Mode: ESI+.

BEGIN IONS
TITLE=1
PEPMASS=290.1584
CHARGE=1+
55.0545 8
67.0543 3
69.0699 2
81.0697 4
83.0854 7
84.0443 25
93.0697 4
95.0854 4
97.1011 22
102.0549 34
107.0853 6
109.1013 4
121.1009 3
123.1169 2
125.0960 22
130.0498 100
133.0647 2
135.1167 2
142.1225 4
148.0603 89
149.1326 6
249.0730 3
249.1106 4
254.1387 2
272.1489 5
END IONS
Ion C13H24NO6+, likely [M+H]+ of C13H23NO6; structure open. Likely class: Carboxylic acids and derivatives. (p = 0.98). RT = 227 s.
Assigned peaks: 272.1489 C13H22NO5+ loss of H2O | 149.1326 C11H17+ | 148.0603 C5H10NO4+ | 130.0498 C5H8NO3+ | 125.0960 C8H13O+ | 107.0853 C8H11+ | 102.0549 C4H8NO2+ | 97.1011 C7H13+ | 84.0443 C4H6NO+ | 83.0854 C6H11+ | 81.0697 C6H9+ | 55.0545 C4H7+

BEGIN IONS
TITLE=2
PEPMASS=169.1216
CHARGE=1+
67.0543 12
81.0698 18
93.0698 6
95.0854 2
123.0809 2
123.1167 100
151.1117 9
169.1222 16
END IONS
Ion formula C10H17O2+; adduct and structure open. (p = 1.00). RT = 227 s.
Assigned peaks: 169.1222 C10H17O2+ precursor | 151.1117 C10H15O+ loss of H2O | 123.1167 C9H15+ loss of CH2O2 | 93.0698 C7H9+ loss of C3H8O2 | 81.0698 C6H9+ loss of C4H8O2 | 67.0543 C5H7+

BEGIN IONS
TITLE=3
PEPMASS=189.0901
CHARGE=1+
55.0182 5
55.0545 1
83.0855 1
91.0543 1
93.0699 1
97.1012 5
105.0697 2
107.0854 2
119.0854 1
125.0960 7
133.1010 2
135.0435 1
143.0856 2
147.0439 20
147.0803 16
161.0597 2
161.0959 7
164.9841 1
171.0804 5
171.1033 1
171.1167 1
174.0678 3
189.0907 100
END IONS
Ion formula C12H13O2+; adduct and structure open. (p = 0.99). RT = 234 s.
Assigned peaks: 189.0907 C12H13O2+ precursor | 174.0678 C11H10O2+• | 171.0804 C12H11O+ loss of H2O | 161.0959 C11H13O+ loss of CO | 161.0597 C10H9O2+ loss of C2H4 | 147.0803 C10H11O+ loss of C2H2O | 147.0439 C9H7O2+ loss of C3H6 | 143.0856 C11H11+ loss of CH2O2 | 135.0435 C8H7O2+ loss of C4H6 | 133.1010 C10H13+ loss of C2O2 | 119.0854 C9H11+ loss of C3H2O2 | 107.0854 C8H11+ loss of C4H2O2 | 105.0697 C8H9+ loss of C4H4O2 | 91.0543 C7H7+ loss of C5H6O2 | 55.0182 C3H3O+

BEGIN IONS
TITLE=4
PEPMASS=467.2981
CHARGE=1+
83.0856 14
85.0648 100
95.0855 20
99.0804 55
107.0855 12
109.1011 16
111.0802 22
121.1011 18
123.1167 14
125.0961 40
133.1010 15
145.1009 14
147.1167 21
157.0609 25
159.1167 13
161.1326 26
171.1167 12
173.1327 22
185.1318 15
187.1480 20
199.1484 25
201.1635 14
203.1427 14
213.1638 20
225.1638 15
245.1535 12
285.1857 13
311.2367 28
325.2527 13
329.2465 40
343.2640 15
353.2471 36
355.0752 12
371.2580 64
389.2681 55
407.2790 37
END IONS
Ion formula C26H43O7+; adduct and structure open. (p = 0.93). RT = 236 s.
Assigned peaks: 407.2790 C24H39O5+ loss of C2H4O2 | 389.2681 C24H37O4+ loss of C2H6O3 | 371.2580 C24H35O3+ loss of C2H8O4 | 353.2471 C24H33O2+ | 343.2640 C23H35O2+ | 329.2465 C22H33O2+ | 325.2527 C23H33O+ | 245.1535 C16H21O2+ | 225.1638 C17H21+ | 213.1638 C16H21+ | 203.1427 C14H19O+ | 201.1635 C15H21+ | 199.1484 C15H19+ | 187.1480 C14H19+ | 185.1318 C14H17+ | 173.1327 C13H17+ | 171.1167 C13H15+ | 161.1326 C12H17+ | 159.1167 C12H15+ | 147.1167 C11H15+ | 145.1009 C11H13+ | 133.1010 C10H13+ | 125.0961 C8H13O+ | 123.1167 C9H15+ | 121.1011 C9H13+ | 111.0802 C7H11O+ | 109.1011 C8H13+ | 107.0855 C8H11+ | 99.0804 C6H11O+ | 95.0855 C7H11+ | 85.0648 C5H9O+ | 83.0856 C6H11+

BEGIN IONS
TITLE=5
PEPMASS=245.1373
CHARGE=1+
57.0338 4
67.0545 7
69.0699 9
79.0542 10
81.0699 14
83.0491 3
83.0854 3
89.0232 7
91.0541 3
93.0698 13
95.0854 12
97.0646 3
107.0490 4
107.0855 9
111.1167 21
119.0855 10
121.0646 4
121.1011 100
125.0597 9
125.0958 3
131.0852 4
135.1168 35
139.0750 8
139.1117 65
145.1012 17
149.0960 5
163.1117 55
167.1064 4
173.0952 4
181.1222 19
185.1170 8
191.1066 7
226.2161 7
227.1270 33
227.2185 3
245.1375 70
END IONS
Ion C12H21O5+, likely [M+H]+ of C12H20O5; structure open. (p = 0.94). RT = 240 s.
Assigned peaks: 245.1375 C12H21O5+ precursor | 227.1270 C12H19O4+ loss of H2O | 191.1066 C12H15O2+ loss of 3 H2O | 185.1170 C10H17O3+ loss of C2H4O2 | 181.1222 C11H17O2+ loss of CH2O2 + H2O | 163.1117 C11H15O+ loss of CH6O4 | 149.0960 C10H13O+ loss of C2H8O4 | 145.1012 C11H13+ | 139.1117 C9H15O+ | 139.0750 C8H11O2+ | 135.1168 C10H15+ | 131.0852 C10H11+ | 125.0597 C7H9O2+ | 121.1011 C9H13+ | 119.0855 C9H11+ | 111.1167 C8H15+ | 107.0855 C8H11+ | 107.0490 C7H7O+ | 95.0854 C7H11+ | 93.0698 C7H9+ | 89.0232 C3H5O3+ | 81.0699 C6H9+ | 79.0542 C6H7+ | 69.0699 C5H9+ | 67.0545 C5H7+ | 57.0338 C3H5O+
Candidates for C12H20O5 [M+H]+, with the chance of each: Pandangolide 1a, CC1CCCCCC(O)C(=O)C(O)CC(=O)O1 (9%) | 6-[5-(carboxymethyl)oxolan-2-yl]hexanoic acid, O=C(O)CCCCCC1CCC(CC(=O)O)O1 (5%) | O=C(O)CCCCCCCC1OC(=O)CC1O (3%) | something else (83%)

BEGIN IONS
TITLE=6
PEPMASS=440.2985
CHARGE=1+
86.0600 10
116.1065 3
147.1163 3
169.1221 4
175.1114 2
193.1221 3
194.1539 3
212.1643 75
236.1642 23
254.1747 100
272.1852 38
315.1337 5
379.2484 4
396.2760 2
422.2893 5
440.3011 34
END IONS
Ion formula C24H42NO6+; adduct and structure open. (p = 0.95). RT = 242 s.
Assigned peaks: 440.3011 C24H42NO6+ precursor | 422.2893 C24H40NO5+ loss of H2O | 272.1852 C14H26NO4+ | 254.1747 C14H24NO3+ | 236.1642 C14H22NO2+ | 212.1643 C12H22NO2+ | 169.1221 C10H17O2+ | 86.0600 C4H8NO+

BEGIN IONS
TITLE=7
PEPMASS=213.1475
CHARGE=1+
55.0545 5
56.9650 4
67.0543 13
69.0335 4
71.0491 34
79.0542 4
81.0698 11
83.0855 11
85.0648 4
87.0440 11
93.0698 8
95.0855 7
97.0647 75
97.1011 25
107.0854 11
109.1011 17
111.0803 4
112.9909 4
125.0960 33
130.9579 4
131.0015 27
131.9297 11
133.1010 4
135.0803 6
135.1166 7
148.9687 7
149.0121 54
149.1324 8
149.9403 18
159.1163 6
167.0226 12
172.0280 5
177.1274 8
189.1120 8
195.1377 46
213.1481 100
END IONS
Ion formula C12H21O3+; adduct and structure open. (p = 1.00). RT = 243 s.
Assigned peaks: 213.1481 C12H21O3+ precursor | 195.1377 C12H19O2+ loss of H2O | 177.1274 C12H17O+ loss of 2 H2O | 159.1163 C12H15+ loss of 3 H2O | 149.1324 C11H17+ loss of CH2O2 + H2O | 135.1166 C10H15+ loss of C2H6O3 | 135.0803 C9H11O+ loss of C3H10O2 | 133.1010 C10H13+ loss of C2H8O3 | 125.0960 C8H13O+ loss of C4H8O2 | 111.0803 C7H11O+ | 109.1011 C8H13+ | 107.0854 C8H11+ | 97.1011 C7H13+ | 97.0647 C6H9O+ | 95.0855 C7H11+ | 93.0698 C7H9+ | 87.0440 C4H7O2+ | 85.0648 C5H9O+ | 83.0855 C6H11+ | 81.0698 C6H9+ | 79.0542 C6H7+ | 71.0491 C4H7O+ | 69.0335 C4H5O+ | 67.0543 C5H7+ | 55.0545 C4H7+

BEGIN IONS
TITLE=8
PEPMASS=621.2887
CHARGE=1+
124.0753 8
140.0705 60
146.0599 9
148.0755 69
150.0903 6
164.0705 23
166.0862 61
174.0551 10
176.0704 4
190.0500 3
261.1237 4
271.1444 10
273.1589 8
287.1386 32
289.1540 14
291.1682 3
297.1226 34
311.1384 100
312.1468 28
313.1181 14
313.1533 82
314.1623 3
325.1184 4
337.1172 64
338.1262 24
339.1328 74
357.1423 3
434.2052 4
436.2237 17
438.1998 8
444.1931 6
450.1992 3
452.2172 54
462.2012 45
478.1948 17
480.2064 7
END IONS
Ion C33H41N4O8+, likely [M+H]+ of C33H40N4O8; structure open. Likely class: Tetrapyrroles and derivatives. (p = 0.96). RT = 247 s.
Assigned peaks: 462.2012 C26H28N3O5+ | 452.2172 C25H30N3O5+ | 436.2237 C25H30N3O4+ | 339.1328 C19H19N2O4+ | 338.1262 C19H18N2O4+• | 337.1172 C19H17N2O4+ | 325.1184 C18H17N2O4+ | 313.1533 C18H21N2O3+ | 313.1181 C17H17N2O4+ | 312.1468 C18H20N2O3+• | 311.1384 C18H19N2O3+ | 297.1226 C17H17N2O3+ | 289.1540 C16H21N2O3+ | 287.1386 C16H19N2O3+ | 273.1589 C16H21N2O2+ | 271.1444 C16H19N2O2+ | 176.0704 C10H10NO2+ | 174.0551 C10H8NO2+ | 166.0862 C9H12NO2+ | 164.0705 C9H10NO2+ | 148.0755 C9H10NO+ | 146.0599 C9H8NO+ | 140.0705 C7H10NO2+ | 124.0753 C7H10NO+

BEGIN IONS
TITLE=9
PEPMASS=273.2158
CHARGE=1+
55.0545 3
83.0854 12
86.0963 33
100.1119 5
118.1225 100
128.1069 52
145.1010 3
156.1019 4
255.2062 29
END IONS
Ion C14H29N2O3+, likely [M+H]+ of C14H28N2O3; structure open. (p = 0.99). RT = 248 s.
Assigned peaks: 255.2062 C14H27N2O2+ loss of H2O | 128.1069 C7H14NO+ | 118.1225 C6H16NO+ | 100.1119 C6H14N+ | 86.0963 C5H12N+ | 83.0854 C6H11+

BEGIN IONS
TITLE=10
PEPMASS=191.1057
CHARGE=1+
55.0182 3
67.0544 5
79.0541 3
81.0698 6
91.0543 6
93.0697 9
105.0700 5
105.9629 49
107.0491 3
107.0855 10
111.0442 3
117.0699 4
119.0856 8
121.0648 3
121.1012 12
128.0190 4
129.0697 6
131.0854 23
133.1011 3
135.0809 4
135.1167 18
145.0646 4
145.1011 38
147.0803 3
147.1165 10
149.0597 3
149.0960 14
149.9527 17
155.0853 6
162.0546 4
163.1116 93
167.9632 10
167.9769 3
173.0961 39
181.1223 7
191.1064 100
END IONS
Ion formula C12H15O2+; adduct and structure open. (p = 1.00). RT = 249 s.
Assigned peaks: 191.1064 C12H15O2+ precursor | 173.0961 C12H13O+ loss of H2O | 163.1116 C11H15O+ loss of CO | 155.0853 C12H11+ loss of 2 H2O | 149.0960 C10H13O+ loss of C2H2O | 147.1165 C11H15+ loss of CO2 | 145.1011 C11H13+ loss of CH2O2 | 145.0646 C10H9O+ loss of C2H6O | 135.1167 C10H15+ loss of C2O2 | 131.0854 C10H11+ loss of C2H4O2 | 129.0697 C10H9+ loss of C2H6O2 | 121.1012 C9H13+ loss of C3H2O2 | 119.0856 C9H11+ loss of C3H4O2 | 117.0699 C9H9+ loss of C3H6O2 | 107.0855 C8H11+ loss of C4H4O2 | 105.0700 C8H9+ loss of C4H6O2 | 93.0697 C7H9+ loss of C5H6O2 | 91.0543 C7H7+ | 81.0698 C6H9+ | 67.0544 C5H7+

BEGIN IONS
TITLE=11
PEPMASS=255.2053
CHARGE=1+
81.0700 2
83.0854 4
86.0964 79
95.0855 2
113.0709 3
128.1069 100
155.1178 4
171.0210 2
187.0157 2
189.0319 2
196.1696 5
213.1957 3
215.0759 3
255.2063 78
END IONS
Ion formula C14H27N2O2+; adduct and structure open. This ion alone may not settle the call. (p = 0.91). RT = 249 s.
Assigned peaks: 255.2063 C14H27N2O2+ precursor | 196.1696 C12H22NO+ loss of C2H5NO | 155.1178 C8H15N2O+ | 128.1069 C7H14NO+ | 86.0964 C5H12N+

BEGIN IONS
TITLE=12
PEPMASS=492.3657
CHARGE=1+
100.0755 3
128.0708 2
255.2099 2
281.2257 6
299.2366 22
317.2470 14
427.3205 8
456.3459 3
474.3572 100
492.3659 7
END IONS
Ion formula C29H50NO5+; adduct and structure open. (p = 0.96). RT = 253 s.
Assigned peaks: 492.3659 C29H50NO5+ precursor | 474.3572 C29H48NO4+ loss of H2O | 427.3205 C28H43O3+ loss of CH7NO2 | 317.2470 C21H33O2+ | 299.2366 C21H31O+

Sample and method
Sample origin: Gorilla gorilla
Acquired on: Q Exactive
Preparation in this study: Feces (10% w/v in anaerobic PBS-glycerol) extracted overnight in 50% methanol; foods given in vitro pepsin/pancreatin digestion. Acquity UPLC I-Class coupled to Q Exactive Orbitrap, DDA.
Extract: 50% methanol
Material: feces
Method: LC-MS/MS, Q Exactive, DDA
Project: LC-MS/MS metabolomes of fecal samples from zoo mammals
